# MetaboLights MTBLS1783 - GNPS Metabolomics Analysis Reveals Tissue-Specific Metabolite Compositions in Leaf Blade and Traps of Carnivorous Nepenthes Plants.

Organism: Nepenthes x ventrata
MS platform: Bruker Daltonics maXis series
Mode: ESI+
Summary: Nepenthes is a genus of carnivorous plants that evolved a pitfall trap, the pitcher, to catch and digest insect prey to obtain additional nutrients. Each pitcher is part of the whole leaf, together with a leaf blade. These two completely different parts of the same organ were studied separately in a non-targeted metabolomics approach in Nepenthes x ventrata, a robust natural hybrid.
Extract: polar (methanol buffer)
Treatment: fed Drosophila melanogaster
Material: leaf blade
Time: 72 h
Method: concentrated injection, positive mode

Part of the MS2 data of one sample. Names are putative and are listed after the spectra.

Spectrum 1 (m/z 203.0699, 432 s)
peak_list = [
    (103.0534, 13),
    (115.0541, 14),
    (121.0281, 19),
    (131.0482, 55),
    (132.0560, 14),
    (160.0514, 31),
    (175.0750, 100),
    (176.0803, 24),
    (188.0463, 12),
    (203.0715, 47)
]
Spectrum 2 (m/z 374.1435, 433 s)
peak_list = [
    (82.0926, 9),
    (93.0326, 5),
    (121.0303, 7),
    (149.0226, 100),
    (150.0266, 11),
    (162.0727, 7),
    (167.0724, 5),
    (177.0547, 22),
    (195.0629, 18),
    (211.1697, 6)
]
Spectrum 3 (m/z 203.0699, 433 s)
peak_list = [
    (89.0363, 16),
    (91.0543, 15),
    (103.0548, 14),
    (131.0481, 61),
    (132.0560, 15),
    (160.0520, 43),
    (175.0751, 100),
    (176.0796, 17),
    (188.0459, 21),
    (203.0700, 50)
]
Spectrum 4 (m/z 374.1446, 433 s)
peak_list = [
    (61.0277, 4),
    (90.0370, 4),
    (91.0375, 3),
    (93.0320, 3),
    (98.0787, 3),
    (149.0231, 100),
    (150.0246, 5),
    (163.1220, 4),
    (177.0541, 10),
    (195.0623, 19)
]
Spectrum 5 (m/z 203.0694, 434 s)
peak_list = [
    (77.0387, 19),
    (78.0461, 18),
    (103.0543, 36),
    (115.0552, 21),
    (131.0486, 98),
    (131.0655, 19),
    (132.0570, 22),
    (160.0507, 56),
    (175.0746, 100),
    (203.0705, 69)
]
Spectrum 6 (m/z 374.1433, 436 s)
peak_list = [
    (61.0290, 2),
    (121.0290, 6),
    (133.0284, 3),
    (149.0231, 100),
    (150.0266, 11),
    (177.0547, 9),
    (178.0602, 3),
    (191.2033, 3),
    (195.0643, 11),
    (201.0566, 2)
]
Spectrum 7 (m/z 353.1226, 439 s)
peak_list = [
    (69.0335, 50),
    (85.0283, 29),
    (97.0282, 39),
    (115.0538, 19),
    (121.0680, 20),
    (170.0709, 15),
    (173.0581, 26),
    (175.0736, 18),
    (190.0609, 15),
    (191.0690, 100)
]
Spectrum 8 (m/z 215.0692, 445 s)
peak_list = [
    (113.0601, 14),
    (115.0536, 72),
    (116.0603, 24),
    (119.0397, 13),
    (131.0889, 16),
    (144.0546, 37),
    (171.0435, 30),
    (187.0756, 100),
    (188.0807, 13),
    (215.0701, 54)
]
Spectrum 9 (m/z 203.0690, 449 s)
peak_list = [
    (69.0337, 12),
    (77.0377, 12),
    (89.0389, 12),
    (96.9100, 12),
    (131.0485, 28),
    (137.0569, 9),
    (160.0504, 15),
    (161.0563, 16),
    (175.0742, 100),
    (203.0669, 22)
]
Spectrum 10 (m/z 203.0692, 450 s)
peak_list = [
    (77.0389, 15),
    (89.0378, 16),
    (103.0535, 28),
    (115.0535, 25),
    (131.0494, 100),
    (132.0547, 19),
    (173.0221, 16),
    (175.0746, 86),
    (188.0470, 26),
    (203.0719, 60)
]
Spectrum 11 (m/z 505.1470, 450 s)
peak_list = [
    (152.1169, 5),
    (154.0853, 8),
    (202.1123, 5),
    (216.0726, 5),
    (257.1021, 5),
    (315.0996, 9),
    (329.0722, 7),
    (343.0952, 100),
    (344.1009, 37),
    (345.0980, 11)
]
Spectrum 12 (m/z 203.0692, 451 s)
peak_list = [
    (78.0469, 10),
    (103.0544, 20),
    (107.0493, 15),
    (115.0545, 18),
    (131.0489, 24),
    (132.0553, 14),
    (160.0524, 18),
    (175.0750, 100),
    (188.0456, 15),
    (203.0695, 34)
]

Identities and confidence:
1 (203.0699): The ion is C12H11O3+.
Peaks: 103.0534: C8H7+ loss of C4H4O3 | 115.0541: C9H7+ loss of C3H4O3 | 121.0281: C7H5O2+ loss of C5H6O | 131.0482: C9H7O+ loss of C3H4O2 | 132.0560: C9H8O+• | 160.0514: C10H8O2+• | 175.0750: C11H11O2+ loss of CO | 188.0463: C11H8O3+• | 203.0715: C12H11O3+ precursor
2 (374.1435): Ion C16H24NO9+, likely [M+NH4]+ of C16H20O9; structure open. Class: Organooxygen compounds.
Peaks: 93.0326: C6H5O+ | 149.0226: C8H5O3+ | 177.0547: C10H9O3+ loss of C6H15NO6 | 211.1697: C13H23O2+ loss of C3HNO7
Chance of each structure for C16H20O9 [M+NH4]+: CCOC(=O)c1ccccc1C(=O)OC1OC(CO)C(O)C(O)C1O (in silico): 17% | other: 83%
3 (203.0699): The ion is C12H11O3+.
Peaks: 91.0543: C7H7+ loss of C5H4O3 | 103.0548: C8H7+ loss of C4H4O3 | 131.0481: C9H7O+ loss of C3H4O2 | 132.0560: C9H8O+• | 160.0520: C10H8O2+• | 175.0751: C11H11O2+ loss of CO | 188.0459: C11H8O3+• | 203.0700: C12H11O3+ precursor
4 (374.1446): Not annotated.
5 (203.0694): The ion is C12H11O3+.
Peaks: 77.0387: C6H5+ loss of C6H6O3 | 78.0461: C6H6+• | 103.0543: C8H7+ loss of C4H4O3 | 131.0486: C9H7O+ loss of C3H4O2 | 132.0570: C9H8O+• | 160.0507: C10H8O2+• | 175.0746: C11H11O2+ loss of CO | 203.0705: C12H11O3+ precursor
6 (374.1433): Ion C16H24NO9+, likely [M+NH4]+ of C16H20O9; structure open. Class: Organooxygen compounds.
Peaks: 121.0290: C7H5O2+ | 149.0231: C8H5O3+ | 177.0547: C10H9O3+ loss of C6H15NO6 | 195.0643: C10H11O4+ loss of C6H13NO5
Chance of each structure for C16H20O9 [M+NH4]+: CCOC(=O)c1ccccc1C(=O)OC1OC(CO)C(O)C(O)C1O (in silico): 17% | other: 83%
7 (353.1226): The ion is C17H21O8+.
Peaks: 69.0335: C4H5O+ | 85.0283: C4H5O2+ | 97.0282: C5H5O2+ | 115.0538: C9H7+ | 190.0609: C11H10O3+• | 191.0690: C11H11O3+ loss of C6H10O5
8 (215.0692): The ion is C13H11O3+.
Peaks: 115.0536: C9H7+ loss of C4H4O3 | 171.0435: C11H7O2+ loss of C2H4O | 187.0756: C12H11O2+ loss of CO | 215.0701: C13H11O3+ precursor
9 (203.0690): The ion is C12H11O3+.
Peaks: 69.0337: C4H5O+ loss of C8H6O2 | 77.0377: C6H5+ loss of C6H6O3 | 89.0389: C7H5+ loss of C5H6O3 | 131.0485: C9H7O+ loss of C3H4O2 | 175.0742: C11H11O2+ loss of CO
10 (203.0692): No confident match or formula.
11 (505.1470): No confident match or formula.
12 (203.0692): The ion is C12H11O3+.
Peaks: 78.0469: C6H6+• | 103.0544: C8H7+ loss of C4H4O3 | 107.0493: C7H7O+ loss of C5H4O2 | 115.0545: C9H7+ loss of C3H4O3 | 131.0489: C9H7O+ loss of C3H4O2 | 160.0524: C10H8O2+• | 175.0750: C11H11O2+ loss of CO | 188.0456: C11H8O3+• | 203.0695: C12H11O3+ precursor
